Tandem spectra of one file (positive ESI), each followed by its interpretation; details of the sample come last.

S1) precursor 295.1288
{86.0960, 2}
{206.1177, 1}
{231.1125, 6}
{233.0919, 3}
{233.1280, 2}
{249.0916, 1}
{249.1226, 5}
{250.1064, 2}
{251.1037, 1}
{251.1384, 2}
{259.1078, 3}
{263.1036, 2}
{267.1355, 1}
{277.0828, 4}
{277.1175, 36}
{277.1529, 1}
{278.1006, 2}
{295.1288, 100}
Composition C14H19N2O5+; not identified further. Confidence 1.00. It comes off at 2.2 min.
Peaks: 86.0960 C5H12N+; 231.1125 C13H15N2O2+ (CH2O2 + H2O lost); 233.0919 C12H13N2O3+ (C2H6O2 lost); 233.1280 C13H17N2O2+ (CH2O3 lost); 249.1226 C13H17N2O3+ (CH2O2 lost); 250.1064 C13H16NO4+ (CH3NO lost); 251.1384 C13H19N2O3+ (CO2 lost); 277.1175 C14H17N2O4+ (H2O lost); 278.1006 C14H16NO5+ (NH3 lost); 295.1288 C14H19N2O5+ (precursor)

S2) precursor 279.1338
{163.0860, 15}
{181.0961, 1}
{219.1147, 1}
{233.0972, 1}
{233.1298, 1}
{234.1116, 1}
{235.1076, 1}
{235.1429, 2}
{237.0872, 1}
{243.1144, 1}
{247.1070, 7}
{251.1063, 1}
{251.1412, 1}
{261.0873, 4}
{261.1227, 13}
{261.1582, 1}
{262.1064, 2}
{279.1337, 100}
Composition C14H19N2O4+; not identified further. Confidence 0.99. It comes off at 2.3 min.
Peaks: 163.0860 C9H11N2O+ (C5H8O3 lost); 181.0961 C9H13N2O2+ (C5H6O2 lost); 234.1116 C13H16NO3+ (CH3NO lost); 235.1076 C12H15N2O3+ (C2H4O lost); 235.1429 C13H19N2O2+ (CO2 lost); 247.1070 C13H15N2O3+ (CH4O lost); 261.1227 C14H17N2O3+ (H2O lost); 262.1064 C14H16NO4+ (NH3 lost); 279.1337 C14H19N2O4+ (precursor)

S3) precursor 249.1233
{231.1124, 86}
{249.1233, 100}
Composition C13H17N2O3+; not identified further. Confidence 0.96. It comes off at 2.4 min.
Peaks: 231.1124 C13H15N2O2+ (H2O lost); 249.1233 C13H17N2O3+ (precursor)

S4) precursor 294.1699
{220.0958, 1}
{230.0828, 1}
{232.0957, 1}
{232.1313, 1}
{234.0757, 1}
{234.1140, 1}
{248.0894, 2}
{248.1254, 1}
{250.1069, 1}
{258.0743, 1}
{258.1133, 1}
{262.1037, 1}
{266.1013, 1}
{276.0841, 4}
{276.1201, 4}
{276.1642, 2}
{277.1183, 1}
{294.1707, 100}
Unknown. It comes off at 2.4 min.

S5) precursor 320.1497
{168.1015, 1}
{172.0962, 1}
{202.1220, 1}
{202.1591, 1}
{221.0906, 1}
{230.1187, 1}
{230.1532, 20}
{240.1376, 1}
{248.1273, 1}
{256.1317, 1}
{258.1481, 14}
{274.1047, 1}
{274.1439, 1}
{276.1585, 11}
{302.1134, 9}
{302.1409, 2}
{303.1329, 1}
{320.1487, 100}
Composition C17H22NO5+; not identified further. Confidence 0.98. It comes off at 2.5 min.
Peaks: 168.1015 C9H14NO2+ (C8H8O3 lost); 230.1532 C15H20NO+ (C2H2O4 lost); 248.1273 C14H18NO3+ (C3H4O2 lost); 258.1481 C16H20NO2+ (CH2O3 lost); 276.1585 C16H22NO3+ (CO2 lost); 302.1134 C17H18O5+•; 320.1487 C17H22NO5+ (precursor)

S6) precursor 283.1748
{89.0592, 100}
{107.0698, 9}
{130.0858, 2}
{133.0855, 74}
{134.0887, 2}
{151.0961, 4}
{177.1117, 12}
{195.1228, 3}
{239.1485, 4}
Putatively Hexaethylene glycol (C12H26O7, [M+H]+): OCCOCCOCCOCCOCCOCCO A positional isomer or stereoisomer could give the same spectrum. Class: Organic oxygen compounds / Organooxygen compounds. It comes off at 2.6 min.
Peaks: 89.0592 C4H9O2+ (*CCOCCO); 133.0855 C6H13O3+ (*CCOCCOCCO); 151.0961 C6H15O4+ (*OCCOCCOCCO); 177.1117 C8H17O4+ (*CCOCCOCCOCCO); 195.1228 C8H19O5+ (*OCCOCCOCCOCCO); 239.1485 C10H23O6+ (C2H4O lost)

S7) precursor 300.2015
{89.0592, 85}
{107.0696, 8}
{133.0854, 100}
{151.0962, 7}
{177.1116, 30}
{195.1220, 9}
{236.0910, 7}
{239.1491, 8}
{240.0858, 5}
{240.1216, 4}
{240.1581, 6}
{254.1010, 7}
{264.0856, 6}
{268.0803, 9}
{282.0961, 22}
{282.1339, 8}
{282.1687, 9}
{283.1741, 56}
Hexaethylene glycol, OCCOCCOCCOCCOCCOCCO; C12H26O7, [M+NH4]+. No standard was run. Likely class: Organooxygen compounds. Confidence 0.92. It comes off at 2.6 min.
Peaks: 89.0592 C4H9O2+ (*CCOCCO); 107.0696 C4H11O3+ (*OCCOCCO); 133.0854 C6H13O3+ (*CCOCCOCCO); 151.0962 C6H15O4+ (*OCCOCCOCCO); 195.1220 C8H19O5+ (*OCCOCCOCCOCCO); 283.1741 C12H27O7+ (NH3 lost)
Ranked candidates for C12H26O7 [M+NH4]+: Hexaethylene glycol, OCCOCCOCCOCCOCCOCCO: 0.92; none of these: 0.08

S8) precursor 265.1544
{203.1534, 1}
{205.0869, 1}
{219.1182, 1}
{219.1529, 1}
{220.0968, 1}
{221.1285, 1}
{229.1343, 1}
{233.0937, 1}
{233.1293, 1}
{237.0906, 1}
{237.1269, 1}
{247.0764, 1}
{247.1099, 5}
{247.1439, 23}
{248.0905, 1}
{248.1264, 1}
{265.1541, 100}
Composition C14H21N2O3+; not identified further. Confidence 1.00. It comes off at 2.7 min.
Peaks: 220.0968 C12H14NO3+ (C2H7N lost); 247.1439 C14H19N2O2+ (H2O lost); 248.1264 C14H18NO3+ (NH3 lost); 265.1541 C14H21N2O3+ (precursor)
Ranked candidates for C14H20N2O3 [M+H]+: CC(C)C(NC(=O)CNCc1ccccc1)C(=O)O: 0.05; Phenylalanylvaline, CC(C)C(NC(=O)C(N)Cc1ccccc1)C(=O)O: 0.04; Valylphenylalanine, CC(C)C(N)C(=O)NC(Cc1ccccc1)C(=O)O: 0.04; none of these: 0.87

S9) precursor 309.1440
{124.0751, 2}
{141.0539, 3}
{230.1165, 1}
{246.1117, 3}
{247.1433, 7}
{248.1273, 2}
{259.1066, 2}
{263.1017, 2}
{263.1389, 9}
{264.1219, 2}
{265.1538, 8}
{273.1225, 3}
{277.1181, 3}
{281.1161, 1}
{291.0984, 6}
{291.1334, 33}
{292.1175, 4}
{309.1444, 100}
Composition C15H21N2O5+; not identified further. Confidence 0.99. It comes off at 2.7 min.
Peaks: 124.0751 C7H10NO+ (C8H11NO4 lost); 141.0539 C7H9O3+ (C8H12N2O2 lost); 230.1165 C14H16NO2+ (CH5NO3 lost); 246.1117 C14H16NO3+ (CH5NO2 lost); 247.1433 C14H19N2O2+ (CH2O3 lost); 248.1273 C14H18NO3+ (CH3NO2 lost); 259.1066 C14H15N2O3+ (CH6O2 lost); 263.1017 C13H15N2O4+ (C2H6O lost); 263.1389 C14H19N2O3+ (CH2O2 lost); 264.1219 C14H18NO4+ (CH3NO lost); 265.1538 C14H21N2O3+ (CO2 lost); 273.1225 C15H17N2O3+ (2 H2O lost); 277.1181 C14H17N2O4+ (CH4O lost); 291.1334 C15H19N2O4+ (H2O lost); 292.1175 C15H18NO5+ (NH3 lost); 309.1444 C15H21N2O5+ (precursor)

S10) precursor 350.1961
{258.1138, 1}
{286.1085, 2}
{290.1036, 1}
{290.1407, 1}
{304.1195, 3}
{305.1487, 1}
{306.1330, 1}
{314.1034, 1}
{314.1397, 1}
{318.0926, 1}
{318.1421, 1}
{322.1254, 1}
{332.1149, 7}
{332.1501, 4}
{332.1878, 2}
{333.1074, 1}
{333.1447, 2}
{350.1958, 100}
Unassigned. It comes off at 2.8 min.

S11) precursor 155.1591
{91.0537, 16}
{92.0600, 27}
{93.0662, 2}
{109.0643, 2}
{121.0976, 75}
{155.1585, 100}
No confident match or formula. It comes off at 2.8 min.

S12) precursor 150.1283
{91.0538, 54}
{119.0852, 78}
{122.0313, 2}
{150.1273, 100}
Composition C10H16N+; not identified further. Likely class: Benzene and substituted derivatives. Confidence 1.00. It comes off at 2.8 min.
Peaks: 91.0538 C7H7+ (C3H9N lost); 119.0852 C9H11+ (CH5N lost); 150.1273 C10H16N+ (precursor)

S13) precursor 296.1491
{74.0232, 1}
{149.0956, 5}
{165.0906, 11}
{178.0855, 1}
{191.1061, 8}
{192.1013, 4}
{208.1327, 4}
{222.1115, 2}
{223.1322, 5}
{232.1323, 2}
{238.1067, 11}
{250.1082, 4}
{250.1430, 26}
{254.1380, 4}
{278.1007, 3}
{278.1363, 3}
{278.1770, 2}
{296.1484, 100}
C15H22NO5+; most likely C15H21NO5 as [M+H]+. No structure assigned. Confidence 0.94. It comes off at 2.8 min.
Peaks: 74.0232 C2H4NO2+; 149.0956 C10H13O+ (C5H9NO4 lost); 165.0906 C10H13O2+ (C5H9NO3 lost); 178.0855 C10H12NO2+ (C5H10O3 lost); 191.1061 C12H15O2+ (C3H7NO3 lost); 192.1013 C11H14NO2+ (C4H8O3 lost); 208.1327 C12H18NO2+ (C3H4O3 lost); 222.1115 C12H16NO3+ (C3H6O2 lost); 223.1322 C13H19O3+ (C2H3NO2 lost); 232.1323 C14H18NO2+ (CH2O2 + H2O lost); 238.1067 C12H16NO4+ (C3H6O lost); 250.1430 C14H20NO3+ (CH2O2 lost); 254.1380 C13H20NO4+ (C2H2O lost); 296.1484 C15H22NO5+ (precursor)

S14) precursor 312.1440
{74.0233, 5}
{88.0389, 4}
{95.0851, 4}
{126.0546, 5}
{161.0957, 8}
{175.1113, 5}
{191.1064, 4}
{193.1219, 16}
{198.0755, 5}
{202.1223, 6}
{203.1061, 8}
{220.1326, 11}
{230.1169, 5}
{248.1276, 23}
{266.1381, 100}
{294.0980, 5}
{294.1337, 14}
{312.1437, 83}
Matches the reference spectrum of 3-Pyrrolidineacetic acid, 2-carboxy-4-[(1Z,3E,5R)-5-carboxy-1-methyl-1,3-hexadien-1-yl]-, (2S,3S,4S)-. Formula C15H21NO6, ion [M+H]+, structure CC(=CC=CC(C)C(=O)O)C1CNC(C(=O)O)C1CC(=O)O. Belongs to Organic acids and derivatives / Carboxylic acids and derivatives. It comes off at 2.9 min.
Peaks: 74.0233 C2H4NO2+; 88.0389 C3H6NO2+; 95.0851 C7H11+; 126.0546 C6H8NO2+ (C9H14O4 lost); 161.0957 C11H13O+ (C4H9NO5 lost); 175.1113 C12H15O+ (C3H7NO5 lost); 191.1064 C12H15O2+ (C3H7NO4 lost); 193.1219 C12H17O2+ (C3H5NO4 lost); 198.0755 C9H12NO4+ (C6H10O2 lost); 202.1223 C13H16NO+ (C2H6O5 lost); 203.1061 C13H15O2+ (C2H7NO4 lost); 220.1326 C13H18NO2+ (C2H4O4 lost); 230.1169 C14H16NO2+ (CH6O4 lost); 248.1276 C14H18NO3+ (CH2O2 + H2O lost); 266.1381 C14H20NO4+ (CH2O2 lost); 312.1437 C15H22NO6+ (precursor)

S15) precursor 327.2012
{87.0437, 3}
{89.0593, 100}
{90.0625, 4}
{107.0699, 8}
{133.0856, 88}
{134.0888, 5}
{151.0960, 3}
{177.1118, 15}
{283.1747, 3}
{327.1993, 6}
Composition C14H31O8+; not identified further. Likely class: Organooxygen compounds. Confidence 1.00. It comes off at 2.9 min.
Peaks: 89.0593 C4H9O2+; 107.0699 C4H11O3+; 133.0856 C6H13O3+ (C8H18O5 lost); 177.1118 C8H17O4+ (C6H14O4 lost); 327.1993 C14H31O8+ (precursor)

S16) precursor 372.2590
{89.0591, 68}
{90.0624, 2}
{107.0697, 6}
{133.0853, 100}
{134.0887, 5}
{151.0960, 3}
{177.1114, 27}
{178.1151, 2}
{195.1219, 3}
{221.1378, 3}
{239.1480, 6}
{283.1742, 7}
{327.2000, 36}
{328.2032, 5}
C16H38NO8+; most likely C16H34O8 as [M+NH4]+. No structure assigned. Likely class: Organooxygen compounds. Confidence 0.98. It comes off at 2.9 min.
Peaks: 89.0591 C4H9O2+; 107.0697 C4H11O3+; 133.0853 C6H13O3+; 177.1114 C8H17O4+ (C8H21NO4 lost); 239.1480 C10H23O6+ (C6H15NO2 lost); 283.1742 C12H27O7+ (C4H11NO lost); 327.2000 C14H31O8+ (C2H7N lost)
Ranked candidates for C16H34O8 [M+NH4]+: CCOCCOCCOCCOCCOCCOCCOCCO: 0.30; none of these: 0.70

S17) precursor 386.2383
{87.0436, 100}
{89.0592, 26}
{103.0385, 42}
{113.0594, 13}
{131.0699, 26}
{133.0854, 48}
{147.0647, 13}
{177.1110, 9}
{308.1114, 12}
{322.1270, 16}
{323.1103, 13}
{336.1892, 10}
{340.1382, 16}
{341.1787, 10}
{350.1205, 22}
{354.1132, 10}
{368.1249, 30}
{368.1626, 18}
C16H36NO9+; most likely C16H32O9 as [M+NH4]+. No structure assigned. Confidence 0.97. It comes off at 3.0 min.
Peaks: 87.0436 C4H7O2+; 89.0592 C4H9O2+; 103.0385 C4H7O3+; 113.0594 C6H9O2+; 131.0699 C6H11O3+; 133.0854 C6H13O3+; 147.0647 C6H11O4+; 177.1110 C8H17O4+; 341.1787 C14H29O9+ (C2H7N lost)

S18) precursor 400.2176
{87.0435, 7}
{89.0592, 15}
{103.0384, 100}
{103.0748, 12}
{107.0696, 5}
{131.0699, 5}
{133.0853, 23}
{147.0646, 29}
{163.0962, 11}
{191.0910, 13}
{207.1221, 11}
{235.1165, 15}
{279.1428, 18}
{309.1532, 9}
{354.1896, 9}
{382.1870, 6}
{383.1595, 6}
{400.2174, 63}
C16H34NO10+; most likely C16H30O10 as [M+NH4]+. No structure assigned. Likely class: Carboxylic acids and derivatives. Confidence 0.90. It comes off at 3.1 min.
Peaks: 87.0435 C4H7O2+; 89.0592 C4H9O2+; 103.0384 C4H7O3+; 103.0748 C5H11O2+; 107.0696 C4H11O3+; 131.0699 C6H11O3+; 133.0853 C6H13O3+; 147.0646 C6H11O4+; 163.0962 C7H15O4+; 191.0910 C8H15O5+; 207.1221 C9H19O5+ (C7H15NO5 lost); 235.1165 C10H19O6+ (C6H15NO4 lost); 279.1428 C12H23O7+ (C4H11NO3 lost); 309.1532 C13H25O8+ (C3H9NO2 lost); 400.2174 C16H34NO10+ (precursor)
Ranked candidates for C16H30O10 [M+NH4]+: COC(=O)CCOCCOCCOCCOCCOCCOCC(=O)O: 0.14; CCOC(=O)COCCOCCOCCOCCOCCOCC(=O)O (in silico): 0.11; none of these: 0.75

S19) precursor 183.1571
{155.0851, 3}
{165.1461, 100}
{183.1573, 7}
Not annotated. It comes off at 3.1 min.

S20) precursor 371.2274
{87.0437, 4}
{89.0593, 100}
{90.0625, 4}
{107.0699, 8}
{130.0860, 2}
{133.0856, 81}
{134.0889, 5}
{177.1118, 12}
Composition C16H35O9+; not identified further. Likely class: Organooxygen compounds. Confidence 0.99. It comes off at 3.2 min.
Peaks: 89.0593 C4H9O2+; 107.0699 C4H11O3+; 133.0856 C6H13O3+; 177.1118 C8H17O4+ (C8H18O5 lost)

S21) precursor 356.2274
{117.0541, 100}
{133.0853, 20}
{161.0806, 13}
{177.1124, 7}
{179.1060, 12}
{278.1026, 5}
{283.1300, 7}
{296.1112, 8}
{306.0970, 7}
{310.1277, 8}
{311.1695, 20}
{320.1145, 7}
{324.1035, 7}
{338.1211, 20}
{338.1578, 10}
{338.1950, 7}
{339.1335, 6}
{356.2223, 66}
C15H34NO8+; most likely C15H30O8 as [M+NH4]+. No structure assigned. Confidence 0.93. It comes off at 3.4 min.
Peaks: 117.0541 C5H9O3+; 133.0853 C6H13O3+; 161.0806 C7H13O4+ (C8H21NO4 lost); 179.1060 C11H15O2+ (C4H19NO6 lost); 311.1695 C13H27O8+ (C2H7N lost); 356.2223 C15H34NO8+ (precursor)
Ranked candidates for C15H30O8 [M+NH4]+: CCOCCOCCOCCOCCOCCOCC(=O)OC: 0.10; CCOC(=O)CCOCCOCCOCCOCCOCCO: 0.03; none of these: 0.87

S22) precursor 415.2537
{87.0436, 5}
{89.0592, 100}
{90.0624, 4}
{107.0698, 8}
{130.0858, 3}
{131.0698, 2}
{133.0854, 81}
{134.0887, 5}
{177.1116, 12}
C18H38O10, [M+H]+: Nonaethylene glycol or an isomer (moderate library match). OCCOCCOCCOCCOCCOCCOCCOCCOCCO. Belongs to Organooxygen compounds. It comes off at 3.5 min.
Peaks: 87.0436 C4H7O2+; 89.0592 C4H9O2+; 107.0698 C4H11O3+; 131.0698 C6H11O3+; 133.0854 C6H13O3+; 177.1116 C8H17O4+

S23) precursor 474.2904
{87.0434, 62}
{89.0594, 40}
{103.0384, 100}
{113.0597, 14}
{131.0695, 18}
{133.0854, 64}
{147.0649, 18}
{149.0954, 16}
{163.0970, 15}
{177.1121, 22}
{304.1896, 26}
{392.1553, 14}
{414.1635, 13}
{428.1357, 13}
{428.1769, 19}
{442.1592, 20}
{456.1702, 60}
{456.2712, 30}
C20H44NO11+; most likely C20H40O11 as [M+NH4]+. No structure assigned. Confidence 0.92. It comes off at 3.6 min.
Peaks: 87.0434 C4H7O2+; 89.0594 C4H9O2+; 103.0384 C4H7O3+; 113.0597 C6H9O2+; 131.0695 C6H11O3+; 133.0854 C6H13O3+; 147.0649 C6H11O4+; 149.0954 C10H13O+; 177.1121 C8H17O4+
Ranked candidates: CCOC(=O)COCCOCCOCCOCCOCCOCCOCCOCCO as [M+NH4]+ (in silico): 0.12; COC(=O)CCOCCOCCOCCOCCOCCOCCOCCOCCO as [M+NH4]+: 0.04; NOCCOCCOCCOCCOCCOCCOCCOCCOCCOCCO as [M+H]+: 0.04; none of these: 0.80

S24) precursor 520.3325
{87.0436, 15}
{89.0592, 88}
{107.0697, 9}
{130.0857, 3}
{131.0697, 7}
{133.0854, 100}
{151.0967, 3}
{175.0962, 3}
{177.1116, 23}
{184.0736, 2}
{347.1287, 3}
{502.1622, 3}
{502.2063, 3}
Formula C22H46O12, ion [M+NH4]+. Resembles undecaethylene glycol (OCCOCCOCCOCCOCCOCCOCCOCCOCCOCCOCCO) but not peak for peak; possibly an isomer. Belongs to Organooxygen compounds. It comes off at 3.6 min.
Peaks: 87.0436 C4H7O2+; 89.0592 C4H9O2+; 131.0697 C6H11O3+; 133.0854 C6H13O3+; 175.0962 C8H15O4+; 177.1116 C8H17O4+

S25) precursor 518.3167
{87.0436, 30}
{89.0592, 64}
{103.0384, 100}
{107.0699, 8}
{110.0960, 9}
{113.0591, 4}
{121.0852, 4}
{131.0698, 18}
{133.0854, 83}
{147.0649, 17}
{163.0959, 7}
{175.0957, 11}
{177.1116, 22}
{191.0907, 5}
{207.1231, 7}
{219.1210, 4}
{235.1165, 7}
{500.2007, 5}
C22H48NO12+; most likely C22H44O12 as [M+NH4]+. No structure assigned. Likely class: Carboxylic acids and derivatives. Confidence 0.92. It comes off at 3.7 min.
Peaks: 87.0436 C4H7O2+; 89.0592 C4H9O2+; 103.0384 C4H7O3+; 107.0699 C4H11O3+; 131.0698 C6H11O3+; 133.0854 C6H13O3+; 147.0649 C6H11O4+; 163.0959 C7H15O4+; 175.0957 C8H15O4+; 177.1116 C8H17O4+; 191.0907 C8H15O5+; 219.1210 C10H19O5+; 235.1165 C10H19O6+
Ranked candidates for C22H44O12 [M+NH4]+: CCOC(=O)COCCOCCOCCOCCOCCOCCOCCOCCOCCO (in silico): 0.20; COC(=O)CCOCCOCCOCCOCCOCCOCCOCCOCCOCCO: 0.03; none of these: 0.77

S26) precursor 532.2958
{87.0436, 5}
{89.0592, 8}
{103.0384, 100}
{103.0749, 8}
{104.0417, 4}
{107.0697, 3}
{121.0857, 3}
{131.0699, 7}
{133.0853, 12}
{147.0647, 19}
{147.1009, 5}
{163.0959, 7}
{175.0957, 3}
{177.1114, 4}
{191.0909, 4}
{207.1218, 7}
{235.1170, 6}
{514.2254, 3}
C22H46NO13+; most likely C22H42O13 as [M+NH4]+. No structure assigned. Likely class: Carboxylic acids and derivatives. Confidence 0.98. It comes off at 3.8 min.
Peaks: 87.0436 C4H7O2+; 89.0592 C4H9O2+; 103.0384 C4H7O3+; 103.0749 C5H11O2+; 131.0699 C6H11O3+; 133.0853 C6H13O3+; 147.0647 C6H11O4+; 147.1009 C7H15O3+; 163.0959 C7H15O4+; 177.1114 C8H17O4+; 191.0909 C8H15O5+; 207.1218 C9H19O5+; 235.1170 C10H19O6+
Ranked candidates for C22H42O13 [M+NH4]+: COC(=O)CCOCCOCCOCCOCCOCCOCCOCCOCCOCC(=O)O: 0.21; O=CCOCCOCCOCCOCCOCCOCCOCCOCCOCCOCC(=O)O: 0.18; COC(=O)COCCOCCOCCOCCOCCOCCOCCOCCOCC(=O)OC: 0.06; CC(=O)OCCOCCOCCOCCOCCOCCOCCOCCOCCOCC(=O)O: 0.06; none of these: 0.49

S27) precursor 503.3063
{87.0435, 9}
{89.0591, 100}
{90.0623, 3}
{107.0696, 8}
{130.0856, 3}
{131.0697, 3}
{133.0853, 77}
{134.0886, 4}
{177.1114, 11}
[M+H]+, C22H46O12, O(CCOCCO)CCOCCOCCOCCOCCOCCOCCOCCOCCO, undecaethylene glycol [level 2]. (Organic oxygen compounds / Organooxygen compounds). It comes off at 3.9 min.
Peaks: 87.0435 C4H7O2+; 89.0591 C4H9O2+ (*CCOCCO); 107.0696 C4H11O3+ (*OCCOCCO); 131.0697 C6H11O3+; 133.0853 C6H13O3+ (*CCOCCOCCO); 177.1114 C8H17O4+ (*CCOCCOCCOCCO)

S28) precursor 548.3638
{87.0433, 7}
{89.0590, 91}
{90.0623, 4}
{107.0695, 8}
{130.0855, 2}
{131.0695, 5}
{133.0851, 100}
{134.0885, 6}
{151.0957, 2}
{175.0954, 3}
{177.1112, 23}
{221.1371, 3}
C24H54NO12+; most likely C24H50O12 as [M+NH4]+. No structure assigned. Likely class: Organooxygen compounds. Confidence 0.95. It comes off at 3.9 min.
Peaks: 87.0433 C4H7O2+; 89.0590 C4H9O2+; 107.0695 C4H11O3+; 131.0695 C6H11O3+; 133.0851 C6H13O3+; 177.1112 C8H17O4+
Ranked candidates for C24H50O12 [M+NH4]+: CCOCCOCCOCCOCCOCCOCCOCCOCCOCCOCCOCCO (in silico): 0.13; none of these: 0.87

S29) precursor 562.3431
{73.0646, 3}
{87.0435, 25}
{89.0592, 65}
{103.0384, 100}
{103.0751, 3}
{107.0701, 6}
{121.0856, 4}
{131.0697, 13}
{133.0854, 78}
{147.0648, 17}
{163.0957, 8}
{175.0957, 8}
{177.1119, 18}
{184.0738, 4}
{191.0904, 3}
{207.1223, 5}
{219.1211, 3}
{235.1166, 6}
C24H52NO13+; most likely C24H48O13 as [M+NH4]+. No structure assigned. Likely class: Carboxylic acids and derivatives. Confidence 0.99. It comes off at 3.9 min.
Peaks: 87.0435 C4H7O2+; 89.0592 C4H9O2+; 103.0384 C4H7O3+; 107.0701 C4H11O3+; 131.0697 C6H11O3+; 133.0854 C6H13O3+; 147.0648 C6H11O4+; 163.0957 C7H15O4+; 175.0957 C8H15O4+; 177.1119 C8H17O4+; 207.1223 C9H19O5+; 235.1166 C10H19O6+
Ranked candidates for C24H48O13 [M+NH4]+: CCOC(=O)COCCOCCOCCOCCOCCOCCOCCOCCOCCOCCO (in silico): 0.19; COC(=O)CCOCCOCCOCCOCCOCCOCCOCCOCCOCCOCCO: 0.03; none of these: 0.78

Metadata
Source given for the study: environmental samples
Mass spectrometer: LTQ Orbitrap Elite
Preparation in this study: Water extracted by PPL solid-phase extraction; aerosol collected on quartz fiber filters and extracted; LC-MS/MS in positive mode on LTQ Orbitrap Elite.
Sample metadata: method: LC-MS/MS positive mode, LTQ Orbitrap Elite; setting: surf zone; material: seawater or river water; extract: PPL solid-phase extraction; site: Imperial Beach; latitude and longitude as deposited: 32.58 N, 117.13 W
Dataset: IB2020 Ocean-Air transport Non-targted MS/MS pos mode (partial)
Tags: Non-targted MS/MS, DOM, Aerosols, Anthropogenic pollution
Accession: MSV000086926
